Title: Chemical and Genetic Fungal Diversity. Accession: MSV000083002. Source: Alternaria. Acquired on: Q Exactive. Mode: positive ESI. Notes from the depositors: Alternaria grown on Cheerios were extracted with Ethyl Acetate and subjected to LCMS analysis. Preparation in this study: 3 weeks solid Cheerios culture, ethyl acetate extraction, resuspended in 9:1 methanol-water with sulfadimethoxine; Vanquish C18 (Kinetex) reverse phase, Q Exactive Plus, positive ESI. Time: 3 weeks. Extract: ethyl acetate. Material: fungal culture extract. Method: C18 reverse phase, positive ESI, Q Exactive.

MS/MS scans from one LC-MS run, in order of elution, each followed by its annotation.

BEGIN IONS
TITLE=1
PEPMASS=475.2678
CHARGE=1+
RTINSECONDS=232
439.246 100 C27H35O5+ (2 H2O lost)
475.268 69 precursor
457.256 61 C27H37O6+ (H2O lost)
421.235 45 C27H33O4+ (3 H2O lost)
85.065 20 C5H9O+
343.189 19 C21H27O4+
123.080 18 C8H11O+
325.178 17 C21H25O3+
109.065 16 C7H9O+
403.224 16 C27H31O3+ (H8O4 lost)
440.250 16
71.049 15 C4H7O+
173.096 13 C12H13O+
113.059 13 C6H9O2+
END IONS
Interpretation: Best ion formula, uncertain: C27H39O7+.

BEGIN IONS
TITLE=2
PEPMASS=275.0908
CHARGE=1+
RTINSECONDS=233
257.080 100 C15H13O4+ (H2O lost)
275.091 32 precursor
229.085 20 C14H13O3+ (CH2O2 lost)
239.069 18 C15H11O3+ (2 H2O lost)
201.090 12 C13H13O2+ (C2H2O3 lost)
211.075 10 C14H11O2+ (CH2O2 + H2O lost)
258.083 8
213.090 6 C14H13O2+ (CH2O3 lost)
198.067 6
197.059 4 C13H9O2+ (C2H6O3 lost)
231.101 4
215.070 3
69.033 3
169.064 3
END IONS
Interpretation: Ion formula C15H15O5+; adduct and structure open. Class: Benzopyrans.

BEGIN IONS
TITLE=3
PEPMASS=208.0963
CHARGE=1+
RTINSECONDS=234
108.044 100 C6H6NO+
101.059 67 C5H9O2+
180.101 63 C10H14NO2+ (CO lost)
208.096 46 precursor
120.080 41 C8H10N+ (C3H4O3 lost)
122.060 37 C7H8NO+ (C4H6O2 lost)
55.054 33 C4H7+
150.091 24 C9H12NO+ (C2H2O2 lost)
162.091 22 C10H12NO+ (CH2O2 lost)
80.049 19 C5H6N+
148.075 19 C9H10NO+ (C2H4O2 lost)
83.049 18 C5H7O+
177.088 8
134.096 7 C9H12N+ (C2H2O3 lost)
END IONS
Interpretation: Ion formula C11H14NO3+; adduct and structure open.
Ranked candidates: 5-[2-formyl-5-(hydroxymethyl)pyrrol-1-yl]pentanoic acid, O=Cc1ccc(CO)n1CCCCC(=O)O as [M+H-H2O]+ (in silico) 6%; CC(C)C1C(=O)OCc2ccc(C=O)n21 as [M+H]+ 6%; CC(CC(=O)O)Cn1c(C=O)ccc1CO as [M+H-H2O]+ (in silico) 3%; not listed 85%

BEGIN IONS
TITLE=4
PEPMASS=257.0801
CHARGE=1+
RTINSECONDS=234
257.080 100 precursor
229.085 17 C14H13O3+ (CO lost)
239.069 15 C15H11O3+ (H2O lost)
211.075 12 C14H11O2+ (CH2O2 lost)
201.090 10 C13H13O2+ (C2O2 lost)
197.059 7 C13H9O2+ (C2H4O2 lost)
198.067 6 C13H10O2+•
169.064 5 C12H9O+ (C3H4O3 lost)
225.054 4 C14H9O3+ (CH4O lost)
183.080 3 C13H11O+ (C2H2O3 lost)
215.069 3 C13H11O3+ (C2H2O lost)
242.056 3 C14H10O4+•
214.062 3 C13H10O3+•
243.064 2
END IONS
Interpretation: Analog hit: Altenuene | COc1cc(O)c2c(c1)C1=CC(O)C(O)CC1(C)OC2=O | [M+H-H2O]+ | delta -18.0106 | -H2O. That gives C15H13O4+. The scaffold is a hypothesis. May be an in-source fragment of 2.

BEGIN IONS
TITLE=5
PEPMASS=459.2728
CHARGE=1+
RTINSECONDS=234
423.252 100 C27H35O4+ (2 H2O lost)
441.262 50 C27H37O5+ (H2O lost)
405.241 39 C27H33O3+ (3 H2O lost)
459.272 36 precursor
85.065 24 C5H9O+
383.220 23 C24H31O4+ (C3H8O2 lost)
424.255 21
113.059 21 C6H9O2+
137.096 18 C9H13O+
309.184 17 C21H25O2+
421.218 16
95.049 16 C6H7O+
281.153 15 C19H21O2+
123.080 13 C8H11O+
END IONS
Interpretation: Ion formula C27H39O6+; adduct and structure open.

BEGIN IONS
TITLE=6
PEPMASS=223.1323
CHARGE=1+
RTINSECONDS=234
145.101 100 C11H13+ (C2H6O3 lost)
159.116 43 C12H15+ (CH2O2 + H2O lost)
205.122 37 C13H17O2+ (H2O lost)
177.127 28 C12H17O+ (CH2O2 lost)
161.096 24 C11H13O+ (C2H6O2 lost)
179.106 24 C11H15O2+ (C2H4O lost)
119.085 22 C9H11+
133.101 14 C10H13+ (C3H6O3 lost)
163.111 13 C11H15O+ (C2H4O2 lost)
187.111 12 C13H15O+ (2 H2O lost)
107.085 11 C8H11+
181.085 8 C10H13O3+ (C3H6 lost)
135.116 8 C10H15+ (C3H4O3 lost)
205.086 7
END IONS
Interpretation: Ion formula C13H19O3+; adduct and structure open.

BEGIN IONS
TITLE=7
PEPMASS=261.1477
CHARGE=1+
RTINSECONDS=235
173.096 100 C12H13O+ (C4H8O2 lost)
243.137 63 C16H19O2+ (H2O lost)
261.148 31 precursor
215.142 28 C15H19O+ (CH2O2 lost)
197.132 15 C15H17+ (CH2O2 + H2O lost)
201.127 12 C14H17O+ (C2H4O2 lost)
107.085 9 C8H11+
217.085 8
183.116 7 C14H15+ (C2H6O3 lost)
145.101 7 C11H13+
159.080 6 C11H11O+
174.099 6
225.126 6 C16H17O+ (2 H2O lost)
157.101 6 C12H13+
END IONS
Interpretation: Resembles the [M+H]+ spectrum of Terrecyclic Acid (C=C1C(=O)CC2C3CCC(C(=O)O)C12CC3(C)C, m/z 249.1485); the precursor differs by +C. Likely C16H20O3, observed as [M+H]+. The scaffold is a hypothesis.

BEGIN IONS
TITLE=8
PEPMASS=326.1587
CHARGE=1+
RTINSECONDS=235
290.138 100 C16H20NO4+ (2 H2O lost)
188.055 94 C7H10NO5+
308.148 86 C16H22NO5+ (H2O lost)
280.153 76 C15H22NO4+ (CH2O2 lost)
200.091 63 C9H14NO4+
81.070 62 C6H9+
246.112 59 C14H16NO3+ (C2H8O3 lost)
272.127 58 C16H18NO3+ (3 H2O lost)
165.091 56 C10H13O2+
144.065 54 C6H10NO3+
182.081 48 C9H12NO3+
264.122 44 C14H18NO4+ (C2H6O2 lost)
100.039 43 C4H6NO2+
152.034 39 C7H6NO3+
END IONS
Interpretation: Likely formula C16H23NO6 ([M+H]+, ion C16H24NO6+).
